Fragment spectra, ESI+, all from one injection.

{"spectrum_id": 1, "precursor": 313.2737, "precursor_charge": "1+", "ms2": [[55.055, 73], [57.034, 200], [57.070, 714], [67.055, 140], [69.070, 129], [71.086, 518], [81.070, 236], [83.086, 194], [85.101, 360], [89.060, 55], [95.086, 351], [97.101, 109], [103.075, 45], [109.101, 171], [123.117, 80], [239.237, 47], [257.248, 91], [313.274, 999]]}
Ion formula C19H37O3+; adduct and structure open. tR 461 s.
Fragment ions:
- 55.055: C4H7+
- 57.034: C3H5O+
- 57.070: C4H9+
- 67.055: C5H7+
- 69.070: C5H9+
- 71.086: C5H11+
- 81.070: C6H9+
- 83.086: C6H11+
- 85.101: C6H13+
- 95.086: C7H11+
- 97.101: C7H13+
- 103.075: C5H11O2+
- 109.101: C8H13+
- 123.117: C9H15+
- 239.237: C16H31O+ (loss of C3H6O2)
- 257.248: C16H33O2+ (loss of C3H4O)
- 313.274: precursor

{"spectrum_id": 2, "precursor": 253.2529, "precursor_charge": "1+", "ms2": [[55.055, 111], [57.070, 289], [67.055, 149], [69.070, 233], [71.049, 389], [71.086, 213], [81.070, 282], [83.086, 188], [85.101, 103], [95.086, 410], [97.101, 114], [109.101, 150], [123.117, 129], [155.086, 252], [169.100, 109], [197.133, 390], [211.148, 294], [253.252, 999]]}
Ion formula C17H33O+; adduct and structure open. tR 463 s.
Fragment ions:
- 55.055: C4H7+
- 57.070: C4H9+
- 67.055: C5H7+
- 69.070: C5H9+
- 71.049: C4H7O+
- 71.086: C5H11+
- 81.070: C6H9+
- 83.086: C6H11+
- 85.101: C6H13+
- 95.086: C7H11+
- 97.101: C7H13+
- 109.101: C8H13+
- 123.117: C9H15+
- 253.252: precursor

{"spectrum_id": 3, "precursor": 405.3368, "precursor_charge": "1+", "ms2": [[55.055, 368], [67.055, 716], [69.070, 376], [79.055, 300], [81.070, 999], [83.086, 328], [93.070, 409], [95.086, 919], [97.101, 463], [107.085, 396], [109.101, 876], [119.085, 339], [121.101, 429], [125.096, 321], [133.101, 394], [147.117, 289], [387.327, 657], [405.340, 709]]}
Ion formula C26H45O3+; adduct and structure open. tR 469 s.
Fragment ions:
- 55.055: C4H7+
- 67.055: C5H7+
- 69.070: C5H9+
- 79.055: C6H7+
- 81.070: C6H9+
- 83.086: C6H11+
- 93.070: C7H9+
- 95.086: C7H11+
- 97.101: C7H13+
- 107.085: C8H11+
- 109.101: C8H13+
- 119.085: C9H11+
- 125.096: C8H13O+
- 147.117: C11H15+
- 387.327: C26H43O2+ (loss of H2O)
- 405.340: precursor

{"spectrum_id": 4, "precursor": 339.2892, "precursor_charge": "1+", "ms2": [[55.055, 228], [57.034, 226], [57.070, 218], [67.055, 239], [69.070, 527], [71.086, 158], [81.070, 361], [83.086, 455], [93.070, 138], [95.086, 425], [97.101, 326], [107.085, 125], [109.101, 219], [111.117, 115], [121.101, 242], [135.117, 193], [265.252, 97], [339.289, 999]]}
Ion formula C21H39O3+; adduct and structure open. tR 471 s.
Fragment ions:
- 55.055: C4H7+
- 57.034: C3H5O+
- 57.070: C4H9+
- 67.055: C5H7+
- 69.070: C5H9+
- 71.086: C5H11+
- 81.070: C6H9+
- 83.086: C6H11+
- 93.070: C7H9+
- 95.086: C7H11+
- 97.101: C7H13+
- 107.085: C8H11+
- 109.101: C8H13+
- 111.117: C8H15+
- 265.252: C18H33O+ (loss of C3H6O2)
- 339.289: precursor

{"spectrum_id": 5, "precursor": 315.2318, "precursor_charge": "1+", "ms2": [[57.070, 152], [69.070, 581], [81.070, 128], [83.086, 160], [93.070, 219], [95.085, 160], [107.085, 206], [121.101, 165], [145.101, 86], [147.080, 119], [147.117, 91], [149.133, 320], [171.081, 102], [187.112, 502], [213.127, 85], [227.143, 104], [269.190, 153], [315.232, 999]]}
Ion formula C21H31O2+; adduct and structure open. tR 472 s.
Fragment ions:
- 57.070: C4H9+
- 69.070: C5H9+
- 81.070: C6H9+
- 83.086: C6H11+
- 93.070: C7H9+
- 95.085: C7H11+
- 107.085: C8H11+
- 145.101: C11H13+
- 147.080: C10H11O+
- 147.117: C11H15+
- 149.133: C11H17+
- 171.081: C12H11O+
- 187.112: C13H15O+
- 213.127: C15H17O+
- 227.143: C16H19O+ (loss of C5H12O)
- 269.190: C19H25O+ (loss of C2H6O)
- 315.232: precursor

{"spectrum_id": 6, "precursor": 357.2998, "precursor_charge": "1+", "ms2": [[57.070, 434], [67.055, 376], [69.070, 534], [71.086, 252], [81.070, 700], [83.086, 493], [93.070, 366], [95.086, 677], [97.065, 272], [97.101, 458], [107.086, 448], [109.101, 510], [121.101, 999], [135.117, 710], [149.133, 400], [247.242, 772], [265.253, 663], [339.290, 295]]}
[M+H]+ of MG 18:1, C21H40O4. tR 473 s.
Fragment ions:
- 57.070: C4H9+
- 67.055: C5H7+
- 69.070: C5H9+
- 71.086: C5H11+
- 81.070: C6H9+
- 83.086: C6H11+
- 93.070: C7H9+
- 95.086: C7H11+
- 97.065: C6H9O+
- 97.101: C7H13+
- 107.086: C8H11+
- 109.101: C8H13+
- 149.133: C11H17+
- 247.242: C18H31+
- 265.253: C18H33O+ (loss of C3H8O3)
- 339.290: C21H39O3+ (loss of H2O)

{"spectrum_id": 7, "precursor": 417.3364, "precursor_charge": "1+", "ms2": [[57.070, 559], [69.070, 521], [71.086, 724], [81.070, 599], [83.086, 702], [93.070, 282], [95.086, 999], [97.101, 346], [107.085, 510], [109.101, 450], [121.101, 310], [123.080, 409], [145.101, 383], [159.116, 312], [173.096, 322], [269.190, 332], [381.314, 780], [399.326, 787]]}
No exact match. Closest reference: cholestan-6-oxo-3,5-diol (LMST01010126), CC(C)CCCC(C)C1CCC2C3CC(=O)C4(O)CC(O)CCC4(C)C3CCC12C ([M+H-H2O]+ 401.3414), shifted by +15.9949 (+O). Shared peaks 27, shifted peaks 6. That gives C27H45O3+. The formula is firmer than the structure. tR 477 s.
Fragment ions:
- 57.070: C4H9+
- 69.070: C5H9+
- 71.086: C5H11+
- 81.070: C6H9+
- 83.086: C6H11+
- 93.070: C7H9+
- 95.086: C7H11+
- 97.101: C7H13+
- 107.085: C8H11+
- 109.101: C8H13+
- 123.080: C8H11O+
- 145.101: C11H13+
- 159.116: C12H15+
- 173.096: C12H13O+
- 381.314: C27H41O+ (loss of 2 H2O)
- 399.326: C27H43O2+ (loss of H2O)

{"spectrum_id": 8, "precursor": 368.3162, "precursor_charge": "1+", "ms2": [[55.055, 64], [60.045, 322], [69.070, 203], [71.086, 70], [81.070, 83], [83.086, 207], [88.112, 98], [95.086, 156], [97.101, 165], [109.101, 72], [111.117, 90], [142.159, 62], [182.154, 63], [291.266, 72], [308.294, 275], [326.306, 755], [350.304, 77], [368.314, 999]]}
Tentative composition C22H42NO3+. tR 479 s.
Fragment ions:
- 55.055: C4H7+
- 60.045: C2H6NO+
- 69.070: C5H9+
- 71.086: C5H11+
- 81.070: C6H9+
- 83.086: C6H11+
- 88.112: C5H14N+
- 95.086: C7H11+
- 97.101: C7H13+
- 109.101: C8H13+
- 111.117: C8H15+
- 142.159: C9H20N+
- 182.154: C11H20NO+
- 308.294: C20H38NO+ (loss of C2H4O2)
- 326.306: C20H40NO2+ (loss of C2H2O)
- 368.314: precursor

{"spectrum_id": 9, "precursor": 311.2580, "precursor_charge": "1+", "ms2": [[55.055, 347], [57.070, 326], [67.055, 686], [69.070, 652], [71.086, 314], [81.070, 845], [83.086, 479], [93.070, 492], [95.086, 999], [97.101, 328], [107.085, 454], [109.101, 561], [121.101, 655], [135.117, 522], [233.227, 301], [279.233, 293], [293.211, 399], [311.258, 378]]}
Ion formula C19H35O3+; adduct and structure open. tR 482 s.
Fragment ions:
- 55.055: C4H7+
- 57.070: C4H9+
- 67.055: C5H7+
- 69.070: C5H9+
- 71.086: C5H11+
- 81.070: C6H9+
- 83.086: C6H11+
- 93.070: C7H9+
- 95.086: C7H11+
- 97.101: C7H13+
- 107.085: C8H11+
- 109.101: C8H13+
- 233.227: C17H29+ (loss of C2H6O3)
- 279.233: C18H31O2+ (loss of CH4O)
- 311.258: precursor

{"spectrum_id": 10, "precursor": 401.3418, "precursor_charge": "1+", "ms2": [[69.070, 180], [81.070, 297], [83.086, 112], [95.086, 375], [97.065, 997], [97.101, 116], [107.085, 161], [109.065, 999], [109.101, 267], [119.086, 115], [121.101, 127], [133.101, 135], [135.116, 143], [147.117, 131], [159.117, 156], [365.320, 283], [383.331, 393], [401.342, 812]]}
Ion formula C27H45O2+; adduct and structure open. tR 484 s.
Fragment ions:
- 69.070: C5H9+
- 81.070: C6H9+
- 83.086: C6H11+
- 95.086: C7H11+
- 97.065: C6H9O+
- 97.101: C7H13+
- 107.085: C8H11+
- 109.065: C7H9O+
- 109.101: C8H13+
- 119.086: C9H11+
- 147.117: C11H15+
- 159.117: C12H15+
- 365.320: C27H41+ (loss of 2 H2O)
- 383.331: C27H43O+ (loss of H2O)
- 401.342: precursor

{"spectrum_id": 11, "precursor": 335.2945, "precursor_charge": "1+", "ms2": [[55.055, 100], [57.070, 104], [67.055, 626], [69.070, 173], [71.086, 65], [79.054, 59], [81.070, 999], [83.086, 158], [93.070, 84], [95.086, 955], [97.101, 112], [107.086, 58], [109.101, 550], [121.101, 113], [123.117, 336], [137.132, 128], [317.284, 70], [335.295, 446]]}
Ion formula C22H39O2+; adduct and structure open. tR 485 s.
Fragment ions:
- 55.055: C4H7+
- 57.070: C4H9+
- 67.055: C5H7+
- 69.070: C5H9+
- 71.086: C5H11+
- 79.054: C6H7+
- 81.070: C6H9+
- 83.086: C6H11+
- 93.070: C7H9+
- 95.086: C7H11+
- 97.101: C7H13+
- 107.086: C8H11+
- 109.101: C8H13+
- 123.117: C9H15+
- 137.132: C10H17+
- 317.284: C22H37O+ (loss of H2O)
- 335.295: precursor

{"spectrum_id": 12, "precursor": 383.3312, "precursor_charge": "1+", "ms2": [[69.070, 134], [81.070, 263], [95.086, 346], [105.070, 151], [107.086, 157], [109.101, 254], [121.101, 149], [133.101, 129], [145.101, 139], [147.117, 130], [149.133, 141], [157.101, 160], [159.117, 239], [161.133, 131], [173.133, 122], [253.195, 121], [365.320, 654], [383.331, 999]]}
Ion formula C27H43O+; adduct and structure open. tR 486 s.
Fragment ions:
- 69.070: C5H9+
- 81.070: C6H9+
- 95.086: C7H11+
- 105.070: C8H9+
- 107.086: C8H11+
- 109.101: C8H13+
- 145.101: C11H13+
- 147.117: C11H15+
- 149.133: C11H17+
- 157.101: C12H13+
- 159.117: C12H15+
- 161.133: C12H17+
- 173.133: C13H17+
- 253.195: C19H25+
- 365.320: C27H41+ (loss of H2O)
- 383.331: precursor

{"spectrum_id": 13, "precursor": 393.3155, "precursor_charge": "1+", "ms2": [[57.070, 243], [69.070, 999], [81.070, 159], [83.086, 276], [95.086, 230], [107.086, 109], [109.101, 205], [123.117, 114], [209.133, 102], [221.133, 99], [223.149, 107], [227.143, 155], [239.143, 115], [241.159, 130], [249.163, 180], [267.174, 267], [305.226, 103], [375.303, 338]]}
Ion formula C28H41O+; adduct and structure open. tR 489 s.
Fragment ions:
- 57.070: C4H9+
- 69.070: C5H9+
- 81.070: C6H9+
- 83.086: C6H11+
- 95.086: C7H11+
- 107.086: C8H11+
- 109.101: C8H13+
- 123.117: C9H15+
- 209.133: C16H17+
- 223.149: C17H19+
- 227.143: C16H19O+
- 239.143: C17H19O+
- 241.159: C17H21O+
- 249.163: C19H21+
- 267.174: C19H23O+
- 305.226: C23H29+ (loss of C5H12O)

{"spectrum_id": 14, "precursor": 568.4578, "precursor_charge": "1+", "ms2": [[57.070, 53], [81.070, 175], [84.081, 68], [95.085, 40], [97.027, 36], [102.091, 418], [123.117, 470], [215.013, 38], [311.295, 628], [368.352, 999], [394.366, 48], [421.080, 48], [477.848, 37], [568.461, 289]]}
Ion formula C33H62NO6+; adduct and structure open. Class: Fatty Acyls. tR 490 s.
Fragment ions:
- 57.070: C4H9+
- 81.070: C6H9+
- 84.081: C5H10N+
- 102.091: C5H12NO+
- 123.117: C9H15+
- 311.295: C20H39O2+
- 368.352: C23H46NO2+
- 568.461: precursor

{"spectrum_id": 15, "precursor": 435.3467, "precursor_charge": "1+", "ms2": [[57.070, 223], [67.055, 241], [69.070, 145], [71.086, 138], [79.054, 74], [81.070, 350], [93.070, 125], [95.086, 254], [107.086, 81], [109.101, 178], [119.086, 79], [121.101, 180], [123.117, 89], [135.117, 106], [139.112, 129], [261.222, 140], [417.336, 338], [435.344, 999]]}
Unknown. tR 491 s.

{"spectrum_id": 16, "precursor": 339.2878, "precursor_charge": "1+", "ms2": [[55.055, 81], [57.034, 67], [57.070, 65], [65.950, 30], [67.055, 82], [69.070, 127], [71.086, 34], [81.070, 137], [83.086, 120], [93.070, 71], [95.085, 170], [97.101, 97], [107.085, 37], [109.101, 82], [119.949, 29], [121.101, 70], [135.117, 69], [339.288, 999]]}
Ion C21H39O3+, likely [M+H-H2O]+ of C21H40O4; structure open. tR 494 s.
Fragment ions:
- 55.055: C4H7+
- 57.034: C3H5O+
- 57.070: C4H9+
- 67.055: C5H7+
- 69.070: C5H9+
- 71.086: C5H11+
- 81.070: C6H9+
- 83.086: C6H11+
- 93.070: C7H9+
- 95.085: C7H11+
- 97.101: C7H13+
- 107.085: C8H11+
- 109.101: C8H13+
- 339.288: precursor

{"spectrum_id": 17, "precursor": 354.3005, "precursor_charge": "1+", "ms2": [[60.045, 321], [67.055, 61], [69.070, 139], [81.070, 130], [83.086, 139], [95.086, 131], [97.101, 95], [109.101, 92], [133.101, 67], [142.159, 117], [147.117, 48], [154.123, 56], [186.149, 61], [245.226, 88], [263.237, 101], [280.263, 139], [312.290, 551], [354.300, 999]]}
Ion formula C21H40NO3+; adduct and structure open. tR 498 s.
Fragment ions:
- 60.045: C2H6NO+
- 67.055: C5H7+
- 69.070: C5H9+
- 81.070: C6H9+
- 83.086: C6H11+
- 95.086: C7H11+
- 97.101: C7H13+
- 109.101: C8H13+
- 142.159: C9H20N+
- 147.117: C11H15+
- 154.123: C9H16NO+
- 186.149: C10H20NO2+
- 245.226: C18H29+
- 263.237: C18H31O+ (loss of C3H9NO2)
- 280.263: C18H34NO+ (loss of C3H6O2)
- 312.290: C19H38NO2+ (loss of C2H2O)
- 354.300: precursor

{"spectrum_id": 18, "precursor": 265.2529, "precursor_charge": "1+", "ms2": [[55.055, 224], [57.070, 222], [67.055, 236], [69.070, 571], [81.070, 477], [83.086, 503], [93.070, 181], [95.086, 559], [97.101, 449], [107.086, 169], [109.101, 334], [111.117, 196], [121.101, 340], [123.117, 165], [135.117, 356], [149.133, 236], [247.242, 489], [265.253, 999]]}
Ion formula C18H33O+; adduct and structure open. tR 503 s.
Fragment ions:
- 55.055: C4H7+
- 57.070: C4H9+
- 67.055: C5H7+
- 69.070: C5H9+
- 81.070: C6H9+
- 83.086: C6H11+
- 93.070: C7H9+
- 95.086: C7H11+
- 97.101: C7H13+
- 107.086: C8H11+
- 109.101: C8H13+
- 111.117: C8H15+
- 123.117: C9H15+
- 149.133: C11H17+
- 247.242: C18H31+ (loss of H2O)
- 265.253: precursor

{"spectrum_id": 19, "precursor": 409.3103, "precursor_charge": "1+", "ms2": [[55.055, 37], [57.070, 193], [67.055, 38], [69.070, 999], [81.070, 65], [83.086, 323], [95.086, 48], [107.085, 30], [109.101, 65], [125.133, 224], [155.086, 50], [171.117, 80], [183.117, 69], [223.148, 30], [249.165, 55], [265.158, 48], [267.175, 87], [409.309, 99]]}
Ion formula C28H41O2+; adduct and structure open. tR 505 s.
Possible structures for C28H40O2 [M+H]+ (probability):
- Tricholimbrin C, Cc1c2c(cc3c1CCC1(C)C3C(=O)CC1C(C)C=CC(C)C(C)C)CCC(O)C2, p=8%
- Citreoanthrasteroide A, Cc1c2c(cc3c1C(=O)CC1(C)C3CCC1C(C)C=CC(C)C(C)C)CCC(O)C2, p=3%
- other, p=89%
Fragment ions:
- 57.070: C4H9+
- 69.070: C5H9+
- 81.070: C6H9+
- 83.086: C6H11+
- 95.086: C7H11+
- 109.101: C8H13+
- 125.133: C9H17+
- 155.086: C12H11+
- 171.117: C13H15+
- 183.117: C14H15+
- 249.165: C19H21+
- 265.158: C19H21O+
- 267.175: C19H23O+
- 409.309: precursor

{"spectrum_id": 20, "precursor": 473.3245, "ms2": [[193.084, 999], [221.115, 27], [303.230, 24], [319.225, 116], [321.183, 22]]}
Unknown. tR 507 s.

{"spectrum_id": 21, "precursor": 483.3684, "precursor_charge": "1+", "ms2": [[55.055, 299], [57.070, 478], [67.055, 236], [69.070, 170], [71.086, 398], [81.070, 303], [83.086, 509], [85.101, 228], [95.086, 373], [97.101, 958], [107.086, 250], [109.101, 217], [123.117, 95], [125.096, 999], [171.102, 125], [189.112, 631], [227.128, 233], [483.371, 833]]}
Ion C28H51O6+; neutral C28H50O6, RDBE 4; structure open. tR 509 s.
Fragment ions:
- 55.055: C4H7+
- 57.070: C4H9+
- 67.055: C5H7+
- 69.070: C5H9+
- 71.086: C5H11+
- 81.070: C6H9+
- 83.086: C6H11+
- 85.101: C6H13+
- 95.086: C7H11+
- 97.101: C7H13+
- 107.086: C8H11+
- 109.101: C8H13+
- 123.117: C9H15+
- 125.096: C8H13O+
- 171.102: C9H15O3+
- 189.112: C9H17O4+
- 227.128: C12H19O4+
- 483.371: precursor

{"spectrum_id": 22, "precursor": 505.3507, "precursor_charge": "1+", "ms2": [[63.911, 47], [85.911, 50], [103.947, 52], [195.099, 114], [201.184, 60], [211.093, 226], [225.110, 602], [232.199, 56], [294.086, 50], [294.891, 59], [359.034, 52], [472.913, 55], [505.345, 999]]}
No confident match or formula. tR 513 s.

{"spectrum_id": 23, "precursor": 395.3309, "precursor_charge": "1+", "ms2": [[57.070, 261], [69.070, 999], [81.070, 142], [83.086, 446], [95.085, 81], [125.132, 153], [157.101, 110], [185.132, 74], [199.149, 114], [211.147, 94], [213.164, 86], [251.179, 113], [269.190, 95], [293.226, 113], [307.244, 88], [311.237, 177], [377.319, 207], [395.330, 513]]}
Ion formula C28H43O+; adduct and structure open. tR 523 s.
Fragment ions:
- 57.070: C4H9+
- 69.070: C5H9+
- 81.070: C6H9+
- 83.086: C6H11+
- 95.085: C7H11+
- 125.132: C9H17+
- 157.101: C12H13+
- 185.132: C14H17+
- 199.149: C15H19+
- 211.147: C16H19+
- 213.164: C16H21+
- 251.179: C19H23+
- 269.190: C19H25O+
- 293.226: C22H29+
- 311.237: C22H31O+ (loss of C6H12)
- 395.330: precursor

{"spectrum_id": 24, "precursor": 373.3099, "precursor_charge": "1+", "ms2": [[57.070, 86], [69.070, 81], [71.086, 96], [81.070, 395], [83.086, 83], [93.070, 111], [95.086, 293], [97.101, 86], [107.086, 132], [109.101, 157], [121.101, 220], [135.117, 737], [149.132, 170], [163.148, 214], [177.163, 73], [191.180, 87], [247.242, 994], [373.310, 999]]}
Tentative composition C25H41O2+. tR 530 s.
Fragment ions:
- 57.070: C4H9+
- 69.070: C5H9+
- 71.086: C5H11+
- 81.070: C6H9+
- 83.086: C6H11+
- 93.070: C7H9+
- 95.086: C7H11+
- 97.101: C7H13+
- 107.086: C8H11+
- 109.101: C8H13+
- 149.132: C11H17+
- 163.148: C12H19+
- 177.163: C13H21+
- 191.180: C14H23+
- 247.242: C18H31+
- 373.310: precursor

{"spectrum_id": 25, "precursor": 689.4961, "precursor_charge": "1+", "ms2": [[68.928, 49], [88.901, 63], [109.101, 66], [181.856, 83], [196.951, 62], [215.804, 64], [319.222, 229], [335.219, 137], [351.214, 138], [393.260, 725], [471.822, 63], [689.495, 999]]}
Not annotated. tR 542 s.

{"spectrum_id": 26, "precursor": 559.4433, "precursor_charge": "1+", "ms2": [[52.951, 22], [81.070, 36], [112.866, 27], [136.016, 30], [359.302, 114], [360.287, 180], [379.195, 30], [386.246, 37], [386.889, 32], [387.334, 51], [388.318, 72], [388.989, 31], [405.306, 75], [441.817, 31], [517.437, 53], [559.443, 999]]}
Unknown. tR 544 s.

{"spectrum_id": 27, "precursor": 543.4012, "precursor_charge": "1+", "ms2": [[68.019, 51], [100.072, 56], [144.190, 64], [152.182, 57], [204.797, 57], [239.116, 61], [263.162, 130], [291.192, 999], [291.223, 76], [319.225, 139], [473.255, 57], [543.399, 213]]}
Not annotated. tR 545 s.

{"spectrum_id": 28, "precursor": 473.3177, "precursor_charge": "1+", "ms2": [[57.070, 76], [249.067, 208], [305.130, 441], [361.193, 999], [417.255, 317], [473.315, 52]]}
Ion C29H46O3P+, likely [M+H]+ of C29H45O3P; structure open. tR 545 s.
Possible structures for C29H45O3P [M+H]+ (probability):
- CC(C)(C)c1ccc(OP(C)(=O)Oc2ccc(C(C)(C)C)cc2C(C)(C)C)c(C(C)(C)C)c1, p=25%
- bis(2,4-ditert-butylphenyl) methyl phosphite, COP(Oc1ccc(C(C)(C)C)cc1C(C)(C)C)Oc1ccc(C(C)(C)C)cc1C(C)(C)C, p=14%
- Cc1cc(C(C)(C)C)c(OP(O)Oc2ccc(C(C)(C)C)cc2C(C)(C)C)c(C(C)(C)C)c1, p=11%
- other, p=50%
Fragment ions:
- 57.070: C4H9+
- 249.067: C13H14O3P+
- 305.130: C17H22O3P+
- 361.193: C21H30O3P+
- 417.255: C25H38O3P+ (loss of C4H8)
- 473.315: precursor

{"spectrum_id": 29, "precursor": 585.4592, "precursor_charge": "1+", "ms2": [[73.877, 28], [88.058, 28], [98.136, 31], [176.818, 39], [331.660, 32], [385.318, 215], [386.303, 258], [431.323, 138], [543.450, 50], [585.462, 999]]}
Not annotated. tR 547 s.

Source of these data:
Source given for the study: environmental samples
Instrument: Q Exactive
Preparation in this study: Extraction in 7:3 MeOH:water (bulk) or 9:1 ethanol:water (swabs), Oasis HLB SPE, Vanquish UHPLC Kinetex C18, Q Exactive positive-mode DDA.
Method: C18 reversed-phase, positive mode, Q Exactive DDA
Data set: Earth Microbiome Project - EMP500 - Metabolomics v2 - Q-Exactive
Tags: Earth Microbiome Project, Sequencing, Soil, Sediment, Animal, Water
MassIVE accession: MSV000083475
